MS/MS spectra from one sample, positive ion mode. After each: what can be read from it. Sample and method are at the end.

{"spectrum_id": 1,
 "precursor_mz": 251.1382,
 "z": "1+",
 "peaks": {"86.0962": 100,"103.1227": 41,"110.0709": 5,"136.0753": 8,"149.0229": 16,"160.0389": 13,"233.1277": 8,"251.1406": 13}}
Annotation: Ion C13H19N2O3+, likely [M+H]+ of C13H18N2O3; structure open. Likely class: Benzene and substituted derivatives. (p = 0.99). Elutes at 0.6 min.
Peaks: 86.0962 = C5H12N+ (loss of C8H7NO3); 103.1227 = C5H15N2+ (loss of C8H4O3); 136.0753 = C8H10NO+ (loss of C5H9NO2); 149.0229 = C8H5O3+ (loss of C5H14N2); 233.1277 = C13H17N2O2+ (loss of H2O); 251.1406 = precursor
Structure candidates for C13H18N2O3 [M+H]+, most likely first: NCCCCCNC(=O)c1ccccc1C(=O)O (in silico): 0.21; something else: 0.79

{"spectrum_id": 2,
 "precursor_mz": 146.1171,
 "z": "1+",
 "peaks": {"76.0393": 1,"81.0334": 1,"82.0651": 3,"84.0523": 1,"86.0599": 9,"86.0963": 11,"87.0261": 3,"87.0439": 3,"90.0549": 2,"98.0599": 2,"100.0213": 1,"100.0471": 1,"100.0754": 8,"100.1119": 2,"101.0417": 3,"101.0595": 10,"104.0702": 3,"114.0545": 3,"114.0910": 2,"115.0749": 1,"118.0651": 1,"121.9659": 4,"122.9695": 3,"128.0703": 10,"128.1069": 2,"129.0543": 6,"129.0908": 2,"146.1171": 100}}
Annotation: Composition C7H16NO2+; not identified further. (p = 0.98). Elutes at 0.5 min.
Peaks: 76.0393 = C2H6NO2+ (loss of C5H10); 82.0651 = C5H8N+ (loss of C2H8O2); 86.0599 = C4H8NO+ (loss of C3H8O); 86.0963 = C5H12N+ (loss of C2H4O2); 87.0439 = C4H7O2+ (loss of C3H9N); 90.0549 = C3H8NO2+ (loss of C4H8); 98.0599 = C5H8NO+ (loss of C2H8O); 100.0754 = C5H10NO+ (loss of C2H6O); 100.1119 = C6H14N+ (loss of CH2O2); 101.0595 = C5H9O2+ (loss of C2H7N); 104.0702 = C4H10NO2+ (loss of C3H6); 114.0910 = C6H12NO+ (loss of CH4O); 115.0749 = C6H11O2+ (loss of CH5N); 128.1069 = C7H14NO+ (loss of H2O); 129.0908 = C7H13O2+ (loss of NH3); 146.1171 = precursor

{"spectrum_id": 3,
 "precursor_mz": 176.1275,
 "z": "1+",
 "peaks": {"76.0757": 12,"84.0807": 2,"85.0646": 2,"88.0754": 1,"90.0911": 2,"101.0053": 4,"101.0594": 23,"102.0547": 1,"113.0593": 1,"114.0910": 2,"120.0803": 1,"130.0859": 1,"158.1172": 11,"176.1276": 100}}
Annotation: Ion C8H18NO3+, likely [M+H]+ of C8H17NO3; structure open. (p = 0.90). Elutes at 0.4 min.
Peaks: 76.0757 = C3H10NO+ (loss of C5H8O2); 84.0807 = C5H10N+ (loss of C3H8O3); 85.0646 = C5H9O+ (loss of C3H9NO2); 88.0754 = C4H10NO+ (loss of C4H8O2); 90.0911 = C4H12NO+ (loss of C4H6O2); 101.0594 = C5H9O2+ (loss of C3H9NO); 102.0547 = C4H8NO2+ (loss of C4H10O); 113.0593 = C6H9O2+ (loss of C2H9NO); 114.0910 = C6H12NO+ (loss of C2H6O2); 130.0859 = C6H12NO2+ (loss of C2H6O); 158.1172 = C8H16NO2+ (loss of H2O); 176.1276 = precursor

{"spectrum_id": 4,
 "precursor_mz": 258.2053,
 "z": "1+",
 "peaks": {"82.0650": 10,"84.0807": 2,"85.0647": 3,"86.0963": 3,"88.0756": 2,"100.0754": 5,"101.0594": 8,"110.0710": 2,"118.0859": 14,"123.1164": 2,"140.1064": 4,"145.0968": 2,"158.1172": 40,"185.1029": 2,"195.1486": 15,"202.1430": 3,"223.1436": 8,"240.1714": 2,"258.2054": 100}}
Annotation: Ion C14H28NO3+, likely [M+H]+ of C14H27NO3; structure open. (p = 0.98). Elutes at 0.6 min.
Peaks: 82.0650 = C5H8N+ (loss of C9H20O3); 84.0807 = C5H10N+ (loss of C9H18O3); 85.0647 = C5H9O+ (loss of C9H19NO2); 86.0963 = C5H12N+ (loss of C9H16O3); 88.0756 = C4H10NO+ (loss of C10H18O2); 100.0754 = C5H10NO+ (loss of C9H18O2); 101.0594 = C5H9O2+ (loss of C9H19NO); 118.0859 = C5H12NO2+ (loss of C9H16O); 123.1164 = C9H15+ (loss of C5H13NO3); 140.1064 = C8H14NO+ (loss of C6H14O2); 158.1172 = C8H16NO2+ (loss of C6H12O); 202.1430 = C10H20NO3+ (loss of C4H8); 258.2054 = precursor
Structure candidates for C14H27NO3 [M+H]+, most likely first: CCC(=O)OCCN1C(C)(C)CC(O)CC1(C)C: 0.09; CC1(C)CC(O)CC(C)(C)N1CCCCC(=O)O (in silico): 0.08; something else: 0.83

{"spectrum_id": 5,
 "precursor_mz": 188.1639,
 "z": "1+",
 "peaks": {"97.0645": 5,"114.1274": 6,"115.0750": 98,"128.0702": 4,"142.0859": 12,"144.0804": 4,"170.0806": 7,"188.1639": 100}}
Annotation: Composition C10H22NO2+; not identified further. (p = 0.99). Elutes at 0.6 min.
Peaks: 97.0645 = C6H9O+ (loss of C4H13NO); 114.1274 = C7H16N+ (loss of C3H6O2); 115.0750 = C6H11O2+ (loss of C4H11N); 188.1639 = precursor

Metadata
Organism or sample type: Homo sapiens
Acquired on: Q Exactive
Study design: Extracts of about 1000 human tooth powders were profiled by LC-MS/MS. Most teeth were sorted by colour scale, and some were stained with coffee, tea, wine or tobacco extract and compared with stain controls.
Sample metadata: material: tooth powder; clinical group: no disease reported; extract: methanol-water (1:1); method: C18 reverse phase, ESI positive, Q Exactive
Project: phase2 1000 teeth
Repository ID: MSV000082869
